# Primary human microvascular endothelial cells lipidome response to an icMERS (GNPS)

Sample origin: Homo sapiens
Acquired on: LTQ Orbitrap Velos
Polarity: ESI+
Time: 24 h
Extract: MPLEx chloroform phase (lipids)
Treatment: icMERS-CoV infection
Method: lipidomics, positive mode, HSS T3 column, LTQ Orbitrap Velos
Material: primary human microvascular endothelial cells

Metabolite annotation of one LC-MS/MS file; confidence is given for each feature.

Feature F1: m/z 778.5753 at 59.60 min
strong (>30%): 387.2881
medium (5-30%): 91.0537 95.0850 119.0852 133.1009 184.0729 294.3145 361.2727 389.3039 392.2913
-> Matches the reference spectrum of PE O-40:6: C45H80NO7P, ion [M+H]+.
Peaks:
- 392.2913 C20H43NO4P+
- 389.3039 C25H41O3+
- 387.2881 C25H39O3+
- 361.2727 C23H37O3+
- 294.3145 C20H40N+
- 184.0729 C5H15NO4P+
- 133.1009 C10H13+
- 119.0852 C9H11+
- 95.0850 C7H11+
- 91.0537 C7H7+

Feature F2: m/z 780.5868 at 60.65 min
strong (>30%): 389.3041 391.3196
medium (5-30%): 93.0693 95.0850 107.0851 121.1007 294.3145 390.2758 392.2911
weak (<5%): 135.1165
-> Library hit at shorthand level: PE O-40:5 | C45H82NO7P | [M+H]+.
Peaks:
- 392.2911 C20H43NO4P+
- 391.3196 C25H43O3+
- 389.3041 C25H41O3+
- 294.3145 C20H40N+
- 135.1165 C10H15+
- 121.1007 C9H13+
- 107.0851 C8H11+
- 95.0850 C7H11+
- 93.0693 C7H9+

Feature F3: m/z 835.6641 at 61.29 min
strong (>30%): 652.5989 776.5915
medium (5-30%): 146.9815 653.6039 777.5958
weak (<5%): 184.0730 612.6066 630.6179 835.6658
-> Lipid SM 42:2;O2 (C47H93N2O6P, [M+Na]+), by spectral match.
Peaks:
- 835.6658 C47H93N2NaO6P+ (precursor)
- 776.5915 C44H84NNaO6P+ loss of C3H9N
- 612.6066 C42H78NO+

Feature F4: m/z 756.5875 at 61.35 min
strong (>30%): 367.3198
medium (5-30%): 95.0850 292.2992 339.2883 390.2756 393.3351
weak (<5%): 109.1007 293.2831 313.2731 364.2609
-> [M+H]+ of C43H82NO7P. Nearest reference: PE O-38:3; the fit is partial.
Peaks:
- 393.3351 C25H45O3+
- 390.2756 C20H41NO4P+
- 367.3198 C23H43O3+
- 339.2883 C21H39O3+
- 293.2831 C20H37O+
- 292.2992 C20H38N+
- 95.0850 C7H11+

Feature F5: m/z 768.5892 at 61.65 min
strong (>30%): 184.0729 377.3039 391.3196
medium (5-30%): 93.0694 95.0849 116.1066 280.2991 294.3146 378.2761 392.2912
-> Level 3: PC O-36:4 | C44H82NO7P | [M+H]+.
Peaks:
- 392.2912 C20H43NO4P+
- 391.3196 C25H43O3+
- 377.3039 C24H41O3+
- 294.3146 C20H40N+
- 280.2991 C19H38N+
- 184.0729 C5H15NO4P+
- 116.1066 C6H14NO+
- 95.0849 C7H11+
- 93.0694 C7H9+

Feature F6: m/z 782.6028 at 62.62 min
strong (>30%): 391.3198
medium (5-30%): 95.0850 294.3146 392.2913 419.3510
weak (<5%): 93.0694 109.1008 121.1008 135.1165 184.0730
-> [M+H]+ of C45H84NO7P. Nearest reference: PE O-40:4; the fit is partial. Only the total of carbons and double bonds is known.
Peaks:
- 392.2913 C20H43NO4P+
- 391.3198 C25H43O3+
- 294.3146 C20H40N+
- 135.1165 C10H15+
- 121.1008 C9H13+
- 109.1008 C8H13+
- 95.0850 C7H11+
- 93.0694 C7H9+

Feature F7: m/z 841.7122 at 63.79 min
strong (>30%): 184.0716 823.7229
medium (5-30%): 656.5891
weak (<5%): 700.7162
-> Lipid: SM 44:2;O2 (C49H97N2O6P, [M+H]+).

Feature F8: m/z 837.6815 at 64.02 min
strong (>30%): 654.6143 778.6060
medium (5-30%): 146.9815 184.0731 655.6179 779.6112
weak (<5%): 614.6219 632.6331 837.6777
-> Level 3: C47H95N2O6P | [M+Na]+ | SM 42:1;O2 or isomer. Sum composition; the individual chains are not resolved.
Peaks:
- 837.6777 C47H95N2NaO6P+ (precursor)
- 778.6060 C44H86NNaO6P+ loss of C3H9N

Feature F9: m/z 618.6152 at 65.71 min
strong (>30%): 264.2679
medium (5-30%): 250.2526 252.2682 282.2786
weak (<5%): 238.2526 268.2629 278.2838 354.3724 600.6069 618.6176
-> [M+H-H2O]+ of Cer 18:1;O2/23:0, C41H81NO3 (rule-based lipid annotation).
Peaks:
- 618.6176 C41H80NO2+ (precursor)
- 282.2786 C18H36NO+
- 264.2679 C18H34N+
- 252.2682 C17H34N+
- 250.2526 C17H32N+

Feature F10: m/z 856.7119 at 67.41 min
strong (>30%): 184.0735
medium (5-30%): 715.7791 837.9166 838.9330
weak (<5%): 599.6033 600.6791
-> Lipid: PC O-42:2 (C50H98NO7P, [M+H]+).
Peaks:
- 184.0735 C5H15NO4P+

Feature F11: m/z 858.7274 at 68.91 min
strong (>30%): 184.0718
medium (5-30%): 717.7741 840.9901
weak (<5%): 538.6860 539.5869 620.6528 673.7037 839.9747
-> ether phosphatidylcholine; PC O-42:1; C50H100NO7P; [M+H]+.
Peaks:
- 184.0718 C5H15NO4P+

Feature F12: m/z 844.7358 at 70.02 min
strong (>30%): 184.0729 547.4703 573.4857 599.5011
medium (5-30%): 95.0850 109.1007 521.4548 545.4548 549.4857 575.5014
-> [M+NH4]+ of TG 50:4, C53H94O6 (rule-based lipid annotation).
Peaks:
- 599.5011 C39H67O4+
- 575.5014 C37H67O4+
- 573.4857 C37H65O4+
- 549.4857 C35H65O4+
- 547.4703 C35H63O4+
- 545.4548 C35H61O4+
- 521.4548 C33H61O4+
- 109.1007 C8H13+
- 95.0850 C7H11+

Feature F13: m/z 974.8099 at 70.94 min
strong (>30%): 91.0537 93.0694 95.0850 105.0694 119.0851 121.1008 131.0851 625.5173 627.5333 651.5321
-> triacylglycerol; TG 60:9; C63H104O6; [M+NH4]+.
Peaks:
- 651.5321 C43H71O4+
- 627.5333 C41H71O4+
- 625.5173 C41H69O4+
- 131.0851 C10H11+
- 121.1008 C9H13+
- 119.0851 C9H11+
- 105.0694 C8H9+
- 95.0850 C7H11+
- 93.0694 C7H9+
- 91.0537 C7H7+

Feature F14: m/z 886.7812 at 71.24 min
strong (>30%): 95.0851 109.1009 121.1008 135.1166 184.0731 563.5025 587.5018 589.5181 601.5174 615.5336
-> Lipid: TG 53:4 (C56H100O6, [M+NH4]+).
Peaks:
- 615.5336 C40H71O4+
- 601.5174 C39H69O4+
- 589.5181 C38H69O4+
- 587.5018 C38H67O4+
- 563.5025 C36H67O4+
- 135.1166 C10H15+
- 121.1008 C9H13+
- 109.1009 C8H13+
- 95.0851 C7H11+

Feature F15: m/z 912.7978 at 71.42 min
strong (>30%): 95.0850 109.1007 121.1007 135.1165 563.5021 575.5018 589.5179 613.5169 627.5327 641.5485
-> Level 3: TG 55:5 | C58H102O6 | [M+NH4]+.
Peaks:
- 641.5485 C42H73O4+
- 627.5327 C41H71O4+
- 613.5169 C40H69O4+
- 589.5179 C38H69O4+
- 575.5018 C37H67O4+
- 563.5021 C36H67O4+
- 135.1165 C10H15+
- 121.1007 C9H13+
- 109.1007 C8H13+
- 95.0850 C7H11+

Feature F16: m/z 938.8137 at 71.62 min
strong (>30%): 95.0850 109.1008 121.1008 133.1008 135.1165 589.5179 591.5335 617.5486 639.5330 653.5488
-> Level 3: TG 57:6 | C60H104O6 | [M+NH4]+.
Peaks:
- 653.5488 C43H73O4+
- 639.5330 C42H71O4+
- 617.5486 C40H73O4+
- 591.5335 C38H71O4+
- 589.5179 C38H69O4+
- 135.1165 C10H15+
- 133.1008 C10H13+
- 121.1008 C9H13+
- 109.1008 C8H13+
- 95.0850 C7H11+

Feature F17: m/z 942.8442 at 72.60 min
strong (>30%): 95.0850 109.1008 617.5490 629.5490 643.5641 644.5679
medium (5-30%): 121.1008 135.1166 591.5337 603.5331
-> Lipid: TG 57:4 (C60H108O6, [M+NH4]+).
Peaks:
- 643.5641 C42H75O4+
- 629.5490 C41H73O4+
- 617.5490 C40H73O4+
- 603.5331 C39H71O4+
- 591.5337 C38H71O4+
- 135.1166 C10H15+
- 121.1008 C9H13+
- 109.1008 C8H13+
- 95.0850 C7H11+

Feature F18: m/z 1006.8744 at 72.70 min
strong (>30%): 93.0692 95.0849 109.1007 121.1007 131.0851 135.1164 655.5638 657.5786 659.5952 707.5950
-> triacylglycerol; TG 62:7; C65H112O6; [M+NH4]+.
Peaks:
- 707.5950 C47H79O4+
- 659.5952 C43H79O4+
- 657.5786 C43H77O4+
- 655.5638 C43H75O4+
- 135.1164 C10H15+
- 131.0851 C10H11+
- 121.1007 C9H13+
- 109.1007 C8H13+
- 95.0849 C7H11+
- 93.0692 C7H9+

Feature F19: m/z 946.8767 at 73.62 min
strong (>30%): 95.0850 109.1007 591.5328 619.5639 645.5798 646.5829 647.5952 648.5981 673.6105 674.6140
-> Lipid: TG 57:2 (C60H112O6, [M+NH4]+).
Peaks:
- 673.6105 C44H81O4+
- 647.5952 C42H79O4+
- 645.5798 C42H77O4+
- 619.5639 C40H75O4+
- 591.5328 C38H71O4+
- 109.1007 C8H13+
- 95.0850 C7H11+

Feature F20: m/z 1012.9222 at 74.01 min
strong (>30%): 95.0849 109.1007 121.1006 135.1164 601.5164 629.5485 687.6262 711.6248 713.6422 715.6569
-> [M+NH4]+ of TG 62:4, C65H118O6 (rule-based lipid annotation).
Peaks:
- 715.6569 C47H87O4+
- 713.6422 C47H85O4+
- 711.6248 C47H83O4+
- 687.6262 C45H83O4+
- 629.5485 C41H73O4+
- 601.5164 C39H69O4+
- 135.1164 C10H15+
- 121.1006 C9H13+
- 109.1007 C8H13+
- 95.0849 C7H11+
